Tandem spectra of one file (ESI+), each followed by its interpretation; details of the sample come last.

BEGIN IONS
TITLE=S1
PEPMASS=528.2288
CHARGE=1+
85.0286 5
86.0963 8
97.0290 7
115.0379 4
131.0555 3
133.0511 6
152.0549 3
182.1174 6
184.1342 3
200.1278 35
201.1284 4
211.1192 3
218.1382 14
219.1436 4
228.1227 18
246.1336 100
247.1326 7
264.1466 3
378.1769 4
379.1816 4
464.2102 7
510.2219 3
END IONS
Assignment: The ion is C21H38NO14+. RT = 0.9 min.
Annotated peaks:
  85.0286 C4H5O2+
  86.0963 C5H12N+
  97.0290 C5H5O2+
  182.1174 C10H16NO2+
  200.1278 C10H18NO3+
  218.1382 C10H20NO4+
  228.1227 C11H18NO4+
  246.1336 C11H20NO5+
  247.1326 C15H19O3+
  378.1769 C16H28NO9+ loss of C5H10O5

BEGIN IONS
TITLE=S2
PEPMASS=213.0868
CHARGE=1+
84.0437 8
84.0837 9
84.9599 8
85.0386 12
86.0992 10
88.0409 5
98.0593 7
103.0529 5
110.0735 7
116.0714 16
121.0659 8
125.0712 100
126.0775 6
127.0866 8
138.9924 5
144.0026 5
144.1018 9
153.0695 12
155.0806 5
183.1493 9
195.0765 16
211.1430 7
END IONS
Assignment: The ion is C9H13N2O4+. RT = 1.0 min.
Annotated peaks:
  84.0437 C4H6NO+ loss of C5H7NO3
  98.0593 C5H8NO+ loss of C4H5NO3
  116.0714 C5H10NO2+ loss of C4H3NO2
  125.0712 C6H9N2O+ loss of C3H4O3
  127.0866 C6H11N2O+ loss of C3H2O3
  155.0806 C7H11N2O2+ loss of C2H2O2
  195.0765 C9H11N2O3+ loss of H2O
Possible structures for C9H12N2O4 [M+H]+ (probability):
  O=C(O)CC1NC(=O)C2CCCN2C1=O, p=0.21
  O=C1CC2C(=O)NC(CCO)C(=O)N2C1 (in silico), p=0.03
  something else, p=0.76

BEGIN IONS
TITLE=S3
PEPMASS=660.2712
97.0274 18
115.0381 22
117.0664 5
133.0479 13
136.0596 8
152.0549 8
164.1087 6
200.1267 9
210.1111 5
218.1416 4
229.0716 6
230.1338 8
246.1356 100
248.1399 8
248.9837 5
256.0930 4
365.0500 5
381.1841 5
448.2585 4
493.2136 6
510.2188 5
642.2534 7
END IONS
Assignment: Unknown. RT = 1.0 min

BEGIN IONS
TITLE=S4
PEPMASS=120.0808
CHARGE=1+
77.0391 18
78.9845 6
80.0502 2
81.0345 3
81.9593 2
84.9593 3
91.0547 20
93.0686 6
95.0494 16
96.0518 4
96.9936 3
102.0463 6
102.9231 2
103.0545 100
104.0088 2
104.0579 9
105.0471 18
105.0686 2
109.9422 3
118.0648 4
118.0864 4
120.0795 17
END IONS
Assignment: The ion is C8H10N+. RT = 1.0 min.
Annotated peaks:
  77.0391 C6H5+ loss of C2H5N
  91.0547 C7H7+ loss of CH3N
  103.0545 C8H7+ loss of NH3
  120.0795 C8H10N+ precursor

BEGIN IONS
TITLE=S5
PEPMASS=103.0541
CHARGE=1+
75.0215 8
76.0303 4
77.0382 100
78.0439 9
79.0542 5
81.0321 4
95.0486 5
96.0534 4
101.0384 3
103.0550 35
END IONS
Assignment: The ion is C8H7+. RT = 1.0 min.
Annotated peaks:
  77.0382 C6H5+ loss of C2H2
  103.0550 C8H7+ precursor

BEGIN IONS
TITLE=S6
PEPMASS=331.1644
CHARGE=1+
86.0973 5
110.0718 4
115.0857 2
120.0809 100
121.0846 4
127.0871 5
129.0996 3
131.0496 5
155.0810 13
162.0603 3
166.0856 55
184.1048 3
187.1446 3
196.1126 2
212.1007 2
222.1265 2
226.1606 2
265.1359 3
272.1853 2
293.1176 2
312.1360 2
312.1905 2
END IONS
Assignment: The ion is C18H23N2O4+. RT = 1.1 min.
Annotated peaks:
  86.0973 C5H12N+
  120.0809 C8H10N+
  127.0871 C6H11N2O+
  131.0496 C9H7O+
  155.0810 C7H11N2O2+ loss of C11H12O2
  166.0856 C9H12NO2+ loss of C9H11NO2

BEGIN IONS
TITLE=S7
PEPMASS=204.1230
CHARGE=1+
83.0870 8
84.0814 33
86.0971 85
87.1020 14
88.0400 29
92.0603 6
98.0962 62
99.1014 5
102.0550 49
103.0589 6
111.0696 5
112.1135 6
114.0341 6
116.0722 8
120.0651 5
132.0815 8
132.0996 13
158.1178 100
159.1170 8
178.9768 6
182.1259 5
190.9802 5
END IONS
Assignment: The ion is C9H18NO4+. RT = 1.1 min.
Annotated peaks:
  84.0814 C5H10N+ loss of C4H8O4
  86.0971 C5H12N+ loss of C4H6O4
  88.0400 C3H6NO2+ loss of C6H12O2
  98.0962 C6H12N+ loss of C3H6O4
  102.0550 C4H8NO2+ loss of C5H10O2
  120.0651 C4H10NO3+ loss of C5H8O
  132.0815 C9H10N+ loss of H8O4
  158.1178 C8H16NO2+ loss of CH2O2

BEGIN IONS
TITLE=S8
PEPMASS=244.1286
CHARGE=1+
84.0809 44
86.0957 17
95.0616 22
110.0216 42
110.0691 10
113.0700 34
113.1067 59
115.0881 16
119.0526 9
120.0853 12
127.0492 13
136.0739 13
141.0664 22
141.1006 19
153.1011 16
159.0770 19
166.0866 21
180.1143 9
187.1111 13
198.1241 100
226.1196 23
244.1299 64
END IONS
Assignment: The ion is C10H18N3O4+. RT = 1.1 min.
Annotated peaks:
  84.0809 C5H10N+ loss of C5H8N2O4
  86.0957 C5H12N+ loss of C5H6N2O4
  113.0700 C5H9N2O+ loss of C5H9NO3
  113.1067 C6H13N2+ loss of C4H5NO4
  127.0492 C5H7N2O2+ loss of C5H11NO2
  141.0664 C6H9N2O2+ loss of C4H9NO2
  159.0770 C6H11N2O3+ loss of C4H7NO
  166.0866 C9H12NO2+ loss of CH6N2O2
  198.1241 C9H16N3O2+ loss of CH2O2
  226.1196 C10H16N3O3+ loss of H2O
  244.1299 C10H18N3O4+ precursor

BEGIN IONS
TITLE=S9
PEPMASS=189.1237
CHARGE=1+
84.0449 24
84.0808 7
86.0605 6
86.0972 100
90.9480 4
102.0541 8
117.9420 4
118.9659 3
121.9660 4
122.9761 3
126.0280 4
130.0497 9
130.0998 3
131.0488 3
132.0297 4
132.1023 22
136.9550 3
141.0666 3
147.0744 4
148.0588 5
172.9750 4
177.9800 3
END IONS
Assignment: C8H17N2O3+; most likely C8H16N2O3 as [M+H]+. No structure assigned. Likely class: Carboxylic acids and derivatives. RT = 1.2 min.
Annotated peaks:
  84.0449 C4H6NO+ loss of C4H11NO2
  84.0808 C5H10N+ loss of C3H7NO3
  86.0605 C4H8NO+ loss of C4H9NO2
  86.0972 C5H12N+ loss of C3H5NO3
  102.0541 C4H8NO2+ loss of C4H9NO
  130.0497 C5H8NO3+ loss of C3H9N
  132.1023 C6H14NO2+ loss of C2H3NO
Possible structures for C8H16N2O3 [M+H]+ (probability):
  Gly-Leu, CC(C)CC(NC(=O)CN)C(=O)O, p=0.32
  Gly-Ile, CCC(C)C(NC(=O)CN)C(=O)O, p=0.10
  something else, p=0.58

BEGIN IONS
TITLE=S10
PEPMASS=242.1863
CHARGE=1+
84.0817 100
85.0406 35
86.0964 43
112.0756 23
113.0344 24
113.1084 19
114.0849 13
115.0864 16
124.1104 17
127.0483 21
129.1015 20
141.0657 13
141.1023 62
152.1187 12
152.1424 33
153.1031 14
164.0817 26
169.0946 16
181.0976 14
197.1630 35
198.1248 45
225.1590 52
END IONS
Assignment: Ion formula probably C12H24N3O2+. RT = 1.2 min.
Annotated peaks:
  84.0817 C5H10N+ loss of C7H14N2O2
  85.0406 C3H5N2O+ loss of C9H19NO
  86.0964 C5H12N+ loss of C7H12N2O2
  112.0756 C6H10NO+ loss of C6H14N2O
  113.0344 C4H5N2O2+ loss of C8H19N
  115.0864 C5H11N2O+ loss of C7H13NO
  129.1015 C6H13N2O+ loss of C6H11NO
  141.0657 C6H9N2O2+ loss of C6H15N
  141.1023 C7H13N2O+ loss of C5H11NO
  152.1187 C8H14N3+ loss of C4H10O2
  152.1424 C10H18N+ loss of C2H6N2O2
  153.1031 C8H13N2O+ loss of C4H11NO
  198.1248 C9H16N3O2+ loss of C3H8
  225.1590 C12H21N2O2+ loss of NH3
Possible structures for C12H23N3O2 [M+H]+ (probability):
  3-(4-aminobutyl)-6-(2-methylpropyl)piperazine-2,5-dione, CC(C)CC1NC(=O)C(CCCCN)NC1=O, p=0.32
  3-(4-aminobutyl)-6-[(2S)-butan-2-yl]piperazine-2,5-dione, CCC(C)C1NC(=O)C(CCCCN)NC1=O (in silico), p=0.05
  something else, p=0.63

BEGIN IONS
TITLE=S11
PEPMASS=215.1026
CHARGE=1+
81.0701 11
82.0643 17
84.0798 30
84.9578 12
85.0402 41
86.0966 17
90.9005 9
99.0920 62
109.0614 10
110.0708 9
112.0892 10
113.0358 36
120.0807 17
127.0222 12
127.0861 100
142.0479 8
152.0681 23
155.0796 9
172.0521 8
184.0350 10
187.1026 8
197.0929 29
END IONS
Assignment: The ion is C9H15N2O4+. RT = 1.3 min.
Annotated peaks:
  81.0701 C6H9+ loss of C3H6N2O4
  82.0643 C5H8N+ loss of C4H7NO4
  84.0798 C5H10N+ loss of C4H5NO4
  85.0402 C3H5N2O+ loss of C6H10O3
  86.0966 C5H12N+ loss of C4H3NO4
  99.0920 C5H11N2+ loss of C4H4O4
  109.0614 C2H9N2O3+ loss of C7H6O
  120.0807 C8H10N+ loss of CH5NO4
  127.0861 C6H11N2O+ loss of C3H4O3
  197.0929 C9H13N2O3+ loss of H2O

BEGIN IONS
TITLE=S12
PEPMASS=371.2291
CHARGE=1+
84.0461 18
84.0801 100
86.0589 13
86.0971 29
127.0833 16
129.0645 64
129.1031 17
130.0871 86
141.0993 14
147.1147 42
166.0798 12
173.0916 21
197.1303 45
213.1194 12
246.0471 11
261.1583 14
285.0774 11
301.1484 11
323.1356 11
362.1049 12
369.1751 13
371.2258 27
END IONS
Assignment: The ion is C17H31N4O5+. RT = 1.5 min.
Annotated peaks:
  84.0801 C5H10N+
  86.0971 C5H12N+
  129.1031 C6H13N2O+
  130.0871 C6H12NO2+
  173.0916 C7H13N2O3+ loss of C10H18N2O2
  213.1194 C5H17N4O5+ loss of C12H14
  261.1583 C15H21N2O2+ loss of C2H10N2O3
  371.2258 C17H31N4O5+ precursor

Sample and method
MS platform: maXis
Study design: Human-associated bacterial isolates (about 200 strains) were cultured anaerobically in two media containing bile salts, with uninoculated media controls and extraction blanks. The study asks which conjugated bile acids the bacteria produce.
Medium: fecal culture medium with bile salts
Extract: methanol
Run type: medium control
Time: 72 h anaerobic incubation
Strain: Lachnospiraceae sp. F0167
Method: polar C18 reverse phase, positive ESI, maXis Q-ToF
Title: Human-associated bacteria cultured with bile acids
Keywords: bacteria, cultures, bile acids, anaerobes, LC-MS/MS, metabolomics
